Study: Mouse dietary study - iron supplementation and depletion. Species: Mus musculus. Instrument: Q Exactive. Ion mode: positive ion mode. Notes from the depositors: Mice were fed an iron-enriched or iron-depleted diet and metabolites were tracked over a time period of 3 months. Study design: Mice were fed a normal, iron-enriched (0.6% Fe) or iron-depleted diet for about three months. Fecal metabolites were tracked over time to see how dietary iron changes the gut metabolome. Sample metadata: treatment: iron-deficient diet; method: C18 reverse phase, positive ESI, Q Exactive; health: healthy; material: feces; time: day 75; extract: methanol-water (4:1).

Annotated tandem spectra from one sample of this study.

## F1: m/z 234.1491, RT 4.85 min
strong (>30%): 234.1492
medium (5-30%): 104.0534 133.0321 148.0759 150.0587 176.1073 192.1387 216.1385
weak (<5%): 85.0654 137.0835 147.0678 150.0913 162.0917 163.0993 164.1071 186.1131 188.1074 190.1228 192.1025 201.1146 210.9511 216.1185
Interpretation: Composition C14H20NO2+; not identified further.
Fragment ions: 85.0654 C5H9O+ loss of C9H11NO | 148.0759 C9H10NO+ loss of C5H10O | 150.0913 C9H12NO+ loss of C5H8O | 162.0917 C10H12NO+ loss of C4H8O | 164.1071 C10H14NO+ loss of C4H6O | 176.1073 C11H14NO+ loss of C3H6O | 188.1074 C12H14NO+ loss of C2H6O | 190.1228 C12H16NO+ loss of C2H4O | 192.1025 C11H14NO2+ loss of C3H6 | 192.1387 C12H18NO+ loss of C2H2O | 216.1385 C14H18NO+ loss of H2O | 234.1492 precursor

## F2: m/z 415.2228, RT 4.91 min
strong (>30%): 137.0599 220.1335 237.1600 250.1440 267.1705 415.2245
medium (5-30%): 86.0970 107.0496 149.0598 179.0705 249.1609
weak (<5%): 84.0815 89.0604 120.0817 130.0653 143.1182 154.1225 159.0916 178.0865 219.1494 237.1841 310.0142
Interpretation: Likely formula C23H30N2O5 ([M+H]+, ion C23H31N2O5+). Likely class: Phenols.
Fragment ions: 86.0970 C5H12N+ | 107.0496 C7H7O+ | 137.0599 C8H9O2+ | 149.0598 C9H9O2+ | 179.0705 C10H11O3+ | 219.1494 C13H19N2O+ loss of C10H12O4 | 220.1335 C13H18NO2+ loss of C10H13NO3 | 237.1600 C13H21N2O2+ loss of C10H10O3 | 249.1609 C14H21N2O2+ loss of C9H10O3 | 250.1440 C14H20NO3+ loss of C9H11NO2 | 267.1705 C14H23N2O3+ loss of C9H8O2 | 415.2245 precursor
Chance of each structure for C23H30N2O5 [M+H]+: COc1cc(CCC(=O)NCCCCNC(=O)CCc2ccc(O)cc2)ccc1O (in silico): 20% | none of these: 80%

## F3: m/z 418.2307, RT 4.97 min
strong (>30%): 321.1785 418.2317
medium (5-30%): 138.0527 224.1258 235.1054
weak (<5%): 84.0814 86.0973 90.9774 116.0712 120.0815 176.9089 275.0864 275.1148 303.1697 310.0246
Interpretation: Likely formula C20H33N3O5 ([M+Na]+, ion C20H33N3NaO5+). Likely class: Polypeptides.
Fragment ions: 86.0973 C5H12N+ | 116.0712 C5H10NO2+ | 138.0527 C5H9NNaO2+ | 224.1258 C10H19NNaO3+ loss of C10H14N2O2 | 235.1054 C10H16N2NaO3+ loss of C10H17NO2 | 321.1785 C15H26N2NaO4+ loss of C5H7NO | 418.2317 precursor
Chance of each structure for C20H33N3O5 [M+Na]+: CCCC(=O)NC(C(=O)N1CCCC1C(=O)N1CCCC1C(=O)O)C(C)CC (in silico): 14% | CCC(C)C(=O)NC(C(=O)N1CCCC1C(=O)N1CCCC1C(=O)O)C(C)C (in silico): 4% | CCC(C)C(NC(=O)C(C)C)C(=O)N1CCCC1C(=O)N1CCCC1C(=O)O (in silico): 3% | none of these: 79%

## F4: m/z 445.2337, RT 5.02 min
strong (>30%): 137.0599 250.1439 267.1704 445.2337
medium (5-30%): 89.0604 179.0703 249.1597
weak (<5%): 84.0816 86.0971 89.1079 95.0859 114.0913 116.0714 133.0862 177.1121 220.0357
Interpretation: Likely formula C24H32N2O6 ([M+H]+, ion C24H33N2O6+). Likely class: Phenols.
Fragment ions: 86.0971 C5H12N+ | 137.0599 C8H9O2+ | 179.0703 C10H11O3+ | 249.1597 C14H21N2O2+ loss of C10H12O4 | 250.1439 C14H20NO3+ loss of C10H13NO3 | 267.1704 C14H23N2O3+ loss of C10H10O3 | 445.2337 precursor
Chance of each structure for C24H32N2O6 [M+H]+: JBIR-94, COc1cc(CCC(=O)NCCCCNC(=O)CCc2ccc(O)c(OC)c2)ccc1O: 50% | COc1ccc(CCC(=O)NCCCCNC(=O)CCc2ccc(OC)c(O)c2)cc1O (in silico): 5% | none of these: 45%

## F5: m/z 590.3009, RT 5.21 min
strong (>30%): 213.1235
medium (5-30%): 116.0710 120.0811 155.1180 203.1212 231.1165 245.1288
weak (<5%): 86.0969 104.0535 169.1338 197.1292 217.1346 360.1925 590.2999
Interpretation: Likely formula C29H43N5O6S ([M+H]+, ion C29H44N5O6S+). Likely class: Polypeptides.
Fragment ions: 116.0710 C5H10NO2+ | 120.0811 C8H10N+ | 155.1180 C8H15N2O+ | 203.1212 C9H19N2OS+ | 213.1235 C10H17N2O3+ | 245.1288 C14H17N2O2+ | 590.2999 precursor
Chance of each structure for C29H43N5O6S [M+H]+: CSCCC(NC(=O)C(N)C(C)C)C(=O)NC(Cc1ccccc1)C(=O)N1CCCC1C(=O)N1CCCC1C(=O)O (in silico): 20% | none of these: 80%

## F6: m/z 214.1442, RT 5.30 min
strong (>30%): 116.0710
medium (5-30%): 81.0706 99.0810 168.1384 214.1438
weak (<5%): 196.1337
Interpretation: Composition C11H20NO3+; not identified further. Likely class: Carboxylic acids and derivatives.
Fragment ions: 81.0706 C6H9+ loss of C5H11NO3 | 99.0810 C6H11O+ loss of C5H9NO2 | 116.0710 C5H10NO2+ loss of C6H10O | 168.1384 C10H18NO+ loss of CH2O2 | 214.1438 precursor

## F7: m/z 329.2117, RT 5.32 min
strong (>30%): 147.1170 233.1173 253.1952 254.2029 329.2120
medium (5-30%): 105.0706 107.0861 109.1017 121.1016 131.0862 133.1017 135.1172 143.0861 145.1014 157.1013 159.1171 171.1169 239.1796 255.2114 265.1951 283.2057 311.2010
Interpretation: Composition C21H29O3+; not identified further. Likely class: Steroids and steroid derivatives.
Fragment ions: 105.0706 C8H9+ | 107.0861 C8H11+ | 109.1017 C8H13+ | 121.1016 C9H13+ | 131.0862 C10H11+ loss of C11H18O3 | 133.1017 C10H13+ loss of C11H16O3 | 135.1172 C10H15+ loss of C11H14O3 | 143.0861 C11H11+ loss of C10H18O3 | 145.1014 C11H13+ loss of C10H16O3 | 147.1170 C11H15+ loss of C10H14O3 | 157.1013 C12H13+ loss of C9H16O3 | 159.1171 C12H15+ loss of C9H14O3 | 171.1169 C13H15+ loss of C8H14O3 | 233.1173 C14H17O3+ loss of C7H12 | 239.1796 C18H23+ loss of C3H6O3 | 253.1952 C19H25+ loss of C2H4O3 | 254.2029 C19H26+• | 255.2114 C19H27+ loss of C2H2O3 | 265.1951 C20H25+ loss of CH2O2 + H2O | 283.2057 C20H27O+ loss of CH2O2 | 311.2010 C21H27O2+ loss of H2O | 329.2120 precursor

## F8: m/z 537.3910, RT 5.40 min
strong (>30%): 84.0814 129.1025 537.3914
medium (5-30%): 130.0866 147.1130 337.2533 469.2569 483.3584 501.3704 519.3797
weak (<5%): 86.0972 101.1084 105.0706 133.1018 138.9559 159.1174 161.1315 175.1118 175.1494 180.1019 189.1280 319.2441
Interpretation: Likely formula C30H52N2O6 ([M+H]+, ion C30H53N2O6+).
Fragment ions: 84.0814 C5H10N+ | 86.0972 C5H12N+ | 129.1025 C6H13N2O+ | 130.0866 C6H12NO2+ | 147.1130 C6H15N2O2+ | 159.1174 C12H15+ | 180.1019 C10H14NO2+ | 483.3584 C30H47N2O3+ loss of 3 H2O | 501.3704 C30H49N2O4+ loss of 2 H2O | 519.3797 C30H51N2O5+ loss of H2O | 537.3914 precursor
Chance of each structure for C30H52N2O6 [M+H]+: Lys-bMCA, CC(CCC(=O)NC(CCCCN)C(=O)O)C1CCC2C3C(O)C(O)C4CC(O)CCC4(C)C3CCC12C (in silico): 7% | Lys-CA, CC(CCC(=O)NC(CCCCN)C(=O)O)C1CCC2C3C(O)CC4CC(O)CCC4(C)C3CC(O)C12C: 5% | none of these: 88%

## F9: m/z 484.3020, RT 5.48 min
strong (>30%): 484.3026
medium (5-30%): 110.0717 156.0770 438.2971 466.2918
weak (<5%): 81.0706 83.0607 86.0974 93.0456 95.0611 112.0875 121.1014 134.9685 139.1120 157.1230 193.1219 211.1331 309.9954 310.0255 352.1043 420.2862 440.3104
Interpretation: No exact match. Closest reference: a known compound, CCCCCCCCCCCC(=O)NC(Cc1c[nH]cn1)C(=O)O ([M+H]+ 338.2438), shifted by +146.0579 (+C6H10O4). (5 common, 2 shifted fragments) Likely C24H41N3O7, observed as [M+H]+. The link is tentative.
Fragment ions: 81.0706 C6H9+ | 83.0607 C4H7N2+ | 93.0456 C5H5N2+ | 95.0611 C5H7N2+ | 110.0717 C5H8N3+ | 112.0875 C5H10N3+ | 156.0770 C6H10N3O2+ | 438.2971 C23H40N3O5+ loss of CH2O2 | 466.2918 C24H40N3O6+ loss of H2O | 484.3026 precursor

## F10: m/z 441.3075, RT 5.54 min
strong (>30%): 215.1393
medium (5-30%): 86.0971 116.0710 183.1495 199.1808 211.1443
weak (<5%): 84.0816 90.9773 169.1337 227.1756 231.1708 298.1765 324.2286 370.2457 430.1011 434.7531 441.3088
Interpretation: Likely formula C22H40N4O5 ([M+H]+, ion C22H41N4O5+).
Fragment ions: 86.0971 C5H12N+ | 116.0710 C5H10NO2+ | 169.1337 C9H17N2O+ | 183.1495 C10H19N2O+ | 199.1808 C11H23N2O+ | 211.1443 C11H19N2O2+ | 215.1393 C10H19N2O3+ | 227.1756 C12H23N2O2+ | 231.1708 C11H23N2O3+ | 441.3088 precursor
Chance of each structure for C22H40N4O5 [M+H]+: CC(C)CC(N)C(=O)NC(CC(C)C)C(=O)N1CCCC1C(=O)NC(C(=O)O)C(C)C (in silico): 5% | CCC(C)C(NC(=O)C(N)CC(C)C)C(=O)N1CCCC1C(=O)NC(C(=O)O)C(C)C (in silico): 3% | CCC(C)C(N)C(=O)NC(CC(C)C)C(=O)N1CCCC1C(=O)NC(C(=O)O)C(C)C (in silico): 3% | none of these: 89%

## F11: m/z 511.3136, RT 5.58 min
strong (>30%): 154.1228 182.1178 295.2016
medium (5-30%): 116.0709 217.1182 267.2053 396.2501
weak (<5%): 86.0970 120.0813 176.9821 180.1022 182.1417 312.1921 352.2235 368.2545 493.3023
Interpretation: Likely formula C25H42N4O7 ([M+H]+, ion C25H43N4O7+). Likely class: Polypeptides.
Fragment ions: 116.0709 C5H10NO2+ | 154.1228 C9H16NO+ | 182.1178 C10H16NO2+ | 217.1182 C9H17N2O4+ | 295.2016 C16H27N2O3+ | 396.2501 C20H34N3O5+ loss of C5H9NO2

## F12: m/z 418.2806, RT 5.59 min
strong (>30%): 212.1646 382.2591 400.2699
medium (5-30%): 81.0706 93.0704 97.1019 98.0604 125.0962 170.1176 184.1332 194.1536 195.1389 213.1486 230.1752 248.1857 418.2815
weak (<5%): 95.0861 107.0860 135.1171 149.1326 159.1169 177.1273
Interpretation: Likely formula C21H39NO7 ([M+H]+, ion C21H40NO7+).
Fragment ions: 81.0706 C6H9+ | 93.0704 C7H9+ | 95.0861 C7H11+ | 97.1019 C7H13+ | 98.0604 C5H8NO+ | 107.0860 C8H11+ | 125.0962 C8H13O+ | 149.1326 C11H17+ | 159.1169 C12H15+ | 170.1176 C9H16NO2+ | 177.1273 C12H17O+ | 184.1332 C10H18NO2+ | 194.1536 C12H20NO+ | 195.1389 C12H19O2+ | 212.1646 C12H22NO2+ | 213.1486 C12H21O3+ | 230.1752 C12H24NO3+ loss of C9H16O4 | 248.1857 C12H26NO4+ loss of C9H14O3 | 382.2591 C21H36NO5+ loss of 2 H2O | 400.2699 C21H38NO6+ loss of H2O | 418.2815 precursor
